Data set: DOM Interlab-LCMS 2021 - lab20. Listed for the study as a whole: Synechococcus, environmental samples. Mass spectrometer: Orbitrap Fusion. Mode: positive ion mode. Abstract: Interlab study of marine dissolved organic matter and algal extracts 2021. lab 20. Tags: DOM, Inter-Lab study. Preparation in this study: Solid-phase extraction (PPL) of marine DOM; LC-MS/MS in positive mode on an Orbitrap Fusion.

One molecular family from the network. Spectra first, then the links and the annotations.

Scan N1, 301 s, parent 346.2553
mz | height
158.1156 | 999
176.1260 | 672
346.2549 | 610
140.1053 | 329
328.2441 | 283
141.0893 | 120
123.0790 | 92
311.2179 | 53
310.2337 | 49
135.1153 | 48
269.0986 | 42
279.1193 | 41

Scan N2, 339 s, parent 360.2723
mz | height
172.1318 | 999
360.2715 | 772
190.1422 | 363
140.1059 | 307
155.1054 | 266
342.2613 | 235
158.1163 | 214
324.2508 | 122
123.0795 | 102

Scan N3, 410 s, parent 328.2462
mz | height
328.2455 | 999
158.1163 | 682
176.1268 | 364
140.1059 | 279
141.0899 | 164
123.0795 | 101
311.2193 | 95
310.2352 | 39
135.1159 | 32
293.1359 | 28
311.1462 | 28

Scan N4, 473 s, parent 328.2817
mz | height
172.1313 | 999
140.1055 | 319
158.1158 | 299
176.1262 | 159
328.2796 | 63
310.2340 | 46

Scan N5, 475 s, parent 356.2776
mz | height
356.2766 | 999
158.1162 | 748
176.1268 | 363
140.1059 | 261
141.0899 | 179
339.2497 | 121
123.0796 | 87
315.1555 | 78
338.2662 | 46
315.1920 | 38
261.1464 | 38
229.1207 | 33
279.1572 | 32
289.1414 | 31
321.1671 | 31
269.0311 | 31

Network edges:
N3 to N5: +28.0314, +C2H4
N3 to N1: +18.0092, +H2O
N1 to N2: +14.0170, +CH2
N4 to N2: +31.9907, +O2

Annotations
N3: C18H33NO4, [M+H]+: CC(C)CC1NC(=O)CCCCCCCC(C)OC(=O)CC1O or an isomer (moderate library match).
N5: Fragment formulas: 176.1268 C8H18NO3+, 158.1162 C8H16NO2+, 140.1059 C8H14NO+. Composition C20H38NO4+; not identified further.
N1: C18H36NO5+; most likely C18H35NO5 as [M+H]+. No structure assigned.
N2: C19H38NO5+; most likely C19H37NO5 as [M+H]+. No structure assigned.
N4: Composition C19H38NO3+; not identified further.
